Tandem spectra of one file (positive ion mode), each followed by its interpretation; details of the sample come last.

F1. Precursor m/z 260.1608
84.046 / 53, 84.080 / 20 "C5H10N+", 86.097 / 100 "C5H12N+", 96.041 / 13, 101.074 / 17, 113.068 / 23, 121.064 / 18 "C8H9O+", 132.102 / 90 "C6H14NO2+", 143.118 / 60 "C7H15N2O+", 166.126 / 13, 197.127 / 76 "C10H17N2O2+ (loss of CH5NO2)", 198.132 / 16, 242.151 / 34, 243.132 / 97 "C11H19N2O4+ (loss of NH3)"
Annotation?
Likely formula C11H21N3O4 ([M+H]+, ion C11H22N3O4+). (p = 1.00). Observed at 0.6 min.

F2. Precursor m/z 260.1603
83.063 / 15, 84.045 / 23 "C4H6NO+", 84.082 / 14, 86.096 / 100 "C5H12N+", 101.071 / 12 "C4H9N2O+", 132.103 / 25, 143.119 / 27, 161.065 / 14, 197.128 / 39 "C10H17N2O2+ (loss of CH5NO2)", 198.130 / 12, 216.096 / 12 "C8H14N3O4+ (loss of C3H8)", 225.114 / 14, 242.150 / 58 "C11H20N3O3+ (loss of H2O)", 243.134 / 99 "C11H19N2O4+ (loss of NH3)"
What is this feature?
Likely formula C11H21N3O4 ([M+H]+, ion C11H22N3O4+). (p = 0.99). Observed at 0.6 min.

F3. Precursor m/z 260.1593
81.033 / 15 "C5H5O+", 83.050 / 12 "C5H7O+", 86.096 / 66 "C5H12N+", 132.102 / 67 "C6H14NO2+", 141.059 / 13, 143.118 / 39 "C7H15N2O+", 158.124 / 16, 171.114 / 17, 197.127 / 48 "C10H17N2O2+ (loss of CH5NO2)", 201.102 / 16, 214.148 / 19, 242.150 / 44 "C11H20N3O3+ (loss of H2O)", 243.134 / 100 "C11H19N2O4+ (loss of NH3)", 244.145 / 18
What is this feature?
The ion is C11H22N3O4+. (p = 0.99). Observed at 0.6 min.
Ranked candidates: 0.14 Pyroglutamylleucine, CC(C)CC(NC(=O)C1CCC(=O)N1)C(=O)O as [M+NH4]+; 0.05 CC(C)CC(NC(=O)CCC(N)C(N)=O)C(=O)O as [M+H]+ (in silico); 0.81 other

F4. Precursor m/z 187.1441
86.097 / 27 "C5H12N+", 128.107 / 30 "C7H14NO+ (*CCCCCNC(C)=O)", 145.133 / 58 "C7H17N2O+ (loss of C2H2O)", 146.135 / 3, 169.132 / 5, 187.143 / 100 "precursor"
What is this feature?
N-(5-acetamidopentyl)acetamide, CC(=O)NCCCCCNC(C)=O; C9H18N2O2, [M+H]+. No standard was run. (p = 0.98). Observed at 0.7 min.
Ranked candidates for C9H18N2O2 [M+H]+: 0.98 N-(5-acetamidopentyl)acetamide, CC(=O)NCCCCCNC(C)=O; 0.02 other

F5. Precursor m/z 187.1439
86.097 / 16 "C5H12N+", 128.082 / 2, 128.107 / 34 "C7H14NO+ (loss of C2H5NO)", 145.133 / 46 "C7H17N2O+ (loss of C2H2O)", 169.133 / 8 "C9H17N2O+ (loss of H2O)", 187.143 / 100 "precursor"
Annotation?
The ion is C9H19N2O2+. (p = 1.00). Observed at 0.8 min.

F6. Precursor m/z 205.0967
115.056 / 5, 118.064 / 12 "C8H8N+ (loss of C3H5NO2)", 132.080 / 6 "C9H10N+ (loss of C2H3NO2)", 142.064 / 8 "C10H8N+ (loss of CH5NO2)", 143.071 / 4, 144.081 / 16 "C10H10N+ (loss of CH3NO2)", 146.059 / 27 "C9H8NO+ (loss of C2H5NO)", 159.090 / 18, 188.069 / 100 "C11H10NO2+ (loss of NH3)", 189.073 / 12
Identity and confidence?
Neutral formula C11H12N2O2 ([M+H]+); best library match Tryptophan, SMILES NC(Cc1c[nH]c2ccccc12)C(=O)O. Alternative with the same formula: O=C(O)CNCc1c[nH]c2ccccc12. Observed at 0.8 min.

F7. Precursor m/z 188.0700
81.071 / 11, 86.096 / 9, 118.063 / 33, 133.046 / 7, 140.049 / 6 "C10H6N+ (loss of CH4O2)", 142.066 / 17 "C10H8N+ (loss of CH2O2)", 143.074 / 17, 144.080 / 38 "C10H10N+ (loss of CO2)", 146.061 / 68 "C9H8NO+ (loss of C2H2O)", 153.022 / 9, 155.084 / 6, 169.997 / 7, 171.063 / 8, 188.070 / 100 "precursor"
Best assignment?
The ion is C11H10NO2+. (p = 0.99). Observed at 0.9 min.

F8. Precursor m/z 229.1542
86.096 / 80 "C5H12N+", 115.998 / 13, 116.071 / 100 "C5H10NO2+", 117.070 / 10 "C9H9+", 118.088 / 11, 129.078 / 9, 136.072 / 8, 146.958 / 11, 171.059 / 10, 176.125 / 9, 203.061 / 11, 205.062 / 10, 214.101 / 8, 229.154 / 76 "precursor"
Identity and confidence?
Likely formula C11H20N2O3 ([M+H]+, ion C11H21N2O3+). Likely class: Carboxylic acids and derivatives. (p = 0.92). Observed at 0.9 min.
Ranked candidates for C11H20N2O3 [M+H]+: 0.14 H-Ile-Pro-OH, CCC(C)C(N)C(=O)N1CCCC1C(=O)O; 0.10 Leucylproline, CC(C)CC(N)C(=O)N1CCCC1C(=O)O; 0.76 other

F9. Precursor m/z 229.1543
86.096 / 40 "C5H12N+", 116.070 / 82 "C5H10NO2+", 117.073 / 6, 123.081 / 5 "C8H11O+", 127.034 / 5, 136.074 / 5 "C8H10NO+ (loss of C3H11NO2)", 169.024 / 4, 182.085 / 4, 201.072 / 4, 210.078 / 9, 212.091 / 7, 229.154 / 100 "precursor"
Best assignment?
Likely formula C11H20N2O3 ([M+H]+, ion C11H21N2O3+). Likely class: Carboxylic acids and derivatives. (p = 0.94). Observed at 1.0 min.
Ranked candidates for C11H20N2O3 [M+H]+: 0.15 H-Ile-Pro-OH, CCC(C)C(N)C(=O)N1CCCC1C(=O)O; 0.06 Leucylproline, CC(C)CC(N)C(=O)N1CCCC1C(=O)O; 0.79 other

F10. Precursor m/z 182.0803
91.054 / 12 "C7H7+ (loss of C2H5NO3)", 97.990 / 12, 98.974 / 10, 121.070 / 14, 125.060 / 10 "C7H9O2+ (loss of C2H3NO)", 126.055 / 12 "C6H8NO2+ (loss of C3H4O)", 136.075 / 29 "C8H10NO+ (loss of CH2O2)", 137.083 / 12 "C8H11NO+•", 141.970 / 13, 155.110 / 12, 159.966 / 21, 164.071 / 100 "C9H10NO2+ (loss of H2O)", 165.076 / 14, 182.083 / 28 "precursor"
What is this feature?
Likely formula C9H11NO3 ([M+H]+, ion C9H12NO3+). (p = 0.93). Observed at 1.1 min.

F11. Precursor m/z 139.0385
90.946 / 2, 95.049 / 32 "C6H7O+ (loss of CO2)", 97.023 / 3, 120.889 / 2, 121.027 / 17 "C7H5O2+ (loss of H2O)", 121.084 / 2, 122.032 / 4, 139.038 / 100 "precursor"
Best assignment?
Likely formula C7H6O3 ([M+H]+, ion C7H7O3+). (p = 0.95). Observed at 1.1 min.

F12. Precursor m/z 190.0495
91.053 / 5 "C7H7+ (loss of C3HNO3)", 115.050 / 6, 116.046 / 6, 116.108 / 4, 130.063 / 11, 137.097 / 5, 144.045 / 8 "C9H6NO+ (loss of CH2O2)", 161.078 / 6, 162.055 / 100 "C9H8NO2+ (loss of CO)", 174.053 / 4, 174.101 / 5, 181.062 / 8, 190.049 / 86 "precursor"
Annotation?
Likely formula C10H7NO3 ([M+H]+, ion C10H8NO3+). (p = 0.95). Observed at 1.2 min.
Ranked candidates for C10H7NO3 [M+H]+: 0.29 Kynurenic acid, O=C(O)c1cc(=O)c2ccccc2[nH]1; 0.09 8-hydroxy-2-quinolinecarboxylic acid, O=C(O)c1ccc2cccc(O)c2n1; 0.62 other

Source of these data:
Organism or sample type: Homo sapiens
Acquired on: maXis
Study design: Fecal samples from a twin cohort were analysed by untargeted LC-MS to find non-invasive biomarkers of disease severity in non-alcoholic fatty liver disease. Healthy participants are compared with people with liver cirrhosis.
Sample: clinical group: healthy; material: feces; extract: methanol-water (1:1); method: reverse phase C18, ESI positive, maXis II
Project: twin study
